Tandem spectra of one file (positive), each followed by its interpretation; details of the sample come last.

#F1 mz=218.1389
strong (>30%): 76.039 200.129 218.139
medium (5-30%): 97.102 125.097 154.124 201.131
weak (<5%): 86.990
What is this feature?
Ion formula C10H20NO4+; adduct and structure open. tR 249 s.
Annotated peaks: 76.039 C2H6NO2+; 97.102 C7H13+; 125.097 C8H13O+ loss of C2H7NO3; 154.124 C9H16NO+ loss of CH2O2 + H2O; 200.129 C10H18NO3+ loss of H2O; 218.139 C10H20NO4+ precursor

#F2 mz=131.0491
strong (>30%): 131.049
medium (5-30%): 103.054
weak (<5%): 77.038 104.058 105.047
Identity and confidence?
Ion formula C9H7O+; adduct and structure open. tR 250 s.
Possible structures for C9H8O2 [M+H-H2O]+ (probability): Cinnamic acid, O=C(O)C=Cc1ccccc1 20%; something else 80%
Annotated peaks: 77.038 C6H5+ loss of C3H2O; 103.054 C8H7+ loss of CO; 131.049 C9H7O+ precursor

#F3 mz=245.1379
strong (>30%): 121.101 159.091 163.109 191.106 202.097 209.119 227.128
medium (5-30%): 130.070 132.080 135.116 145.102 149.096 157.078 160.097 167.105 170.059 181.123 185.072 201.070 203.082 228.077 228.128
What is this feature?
Ion formula C12H21O5+; adduct and structure open. tR 232 s.
Annotated peaks: 121.101 C9H13+; 135.116 C10H15+; 145.102 C11H13+; 149.096 C10H13O+ loss of C2H8O4; 181.123 C11H17O2+ loss of CH2O2 + H2O; 191.106 C12H15O2+ loss of 3 H2O; 209.119 C12H17O3+ loss of 2 H2O; 227.128 C12H19O4+ loss of H2O

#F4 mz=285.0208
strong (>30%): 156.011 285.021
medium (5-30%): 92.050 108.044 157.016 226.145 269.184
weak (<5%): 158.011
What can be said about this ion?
[M+H]+ of C10H9ClN4O2S: Sulfachloropyridazine, Nc1ccc(S(=O)(=O)Nc2ccc(Cl)nn2)cc1, or an isomer much like it. Class: Benzene and substituted derivatives. tR 236 s.
Possible structures for C10H9ClN4O2S [M+H]+ (probability): Sulfachloropyridazine, Nc1ccc(S(=O)(=O)Nc2ccc(Cl)nn2)cc1 43%; Sulfaclozine, Nc1ccc(S(=O)(=O)Nc2cncc(Cl)n2)cc1 4%; something else 53%
Annotated peaks: 92.050 C6H6N+; 108.044 C6H6NO+; 156.011 C6H6NO2S+; 158.011 C5H5ClN3O+; 285.021 C10H10ClN4O2S+ precursor

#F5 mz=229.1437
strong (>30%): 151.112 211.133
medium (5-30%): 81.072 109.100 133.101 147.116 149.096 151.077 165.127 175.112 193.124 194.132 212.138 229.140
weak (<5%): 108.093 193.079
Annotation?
Ion C12H21O4+, likely [M+H]+ of C12H20O4; structure open. tR 235 s.
Annotated peaks: 109.100 C8H13+; 133.101 C10H13+ loss of C2H8O4; 147.116 C11H15+ loss of CH6O4; 149.096 C10H13O+ loss of C2H8O3; 151.112 C10H15O+ loss of C2H6O3; 165.127 C11H17O+ loss of CH2O2 + H2O; 175.112 C12H15O+ loss of 3 H2O; 211.133 C12H19O3+ loss of H2O

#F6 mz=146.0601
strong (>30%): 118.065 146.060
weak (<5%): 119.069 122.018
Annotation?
Ion formula C9H8NO+; adduct and structure open. tR 245 s.
Annotated peaks: 118.065 C8H8N+ loss of CO; 146.060 C9H8NO+ precursor

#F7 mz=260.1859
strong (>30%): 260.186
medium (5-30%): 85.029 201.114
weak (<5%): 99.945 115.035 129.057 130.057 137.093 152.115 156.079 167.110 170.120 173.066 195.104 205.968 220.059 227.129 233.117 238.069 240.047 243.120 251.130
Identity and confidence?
Ion formula C13H26NO4+; adduct and structure open. Class: Fatty Acyls. tR 238 s.
Annotated peaks: 85.029 C4H5O2+; 201.114 C10H17O4+ loss of C3H9N; 260.186 C13H26NO4+ precursor

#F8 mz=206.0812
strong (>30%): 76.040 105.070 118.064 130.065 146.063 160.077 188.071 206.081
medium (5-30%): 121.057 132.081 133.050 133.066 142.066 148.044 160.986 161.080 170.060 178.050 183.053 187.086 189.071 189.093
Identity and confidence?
Ion formula C11H12NO3+; adduct and structure open. Class: Indoles and derivatives. tR 237 s.
Annotated peaks: 76.040 C2H6NO2+; 105.070 C8H9+; 118.064 C8H8N+ loss of C3H4O3; 130.065 C9H8N+ loss of C2H4O3; 132.081 C9H10N+ loss of C2H2O3; 133.066 C9H9O+ loss of C2H3NO2; 142.066 C10H8N+ loss of CH2O2 + H2O; 160.077 C10H10NO+ loss of CH2O2; 170.060 C11H8NO+ loss of 2 H2O; 178.050 C9H8NO3+ loss of C2H4; 188.071 C11H10NO2+ loss of H2O; 206.081 C11H12NO3+ precursor

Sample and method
Source: Mus musculus
Mass spectrometer: Bruker impact HD (Q-TOF)
Preparation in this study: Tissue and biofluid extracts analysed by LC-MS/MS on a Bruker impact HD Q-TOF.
Sample metadata: time: embryonic day 17.5; treatment: poly(I:C) (maternal immune stimulation); material: urine
Data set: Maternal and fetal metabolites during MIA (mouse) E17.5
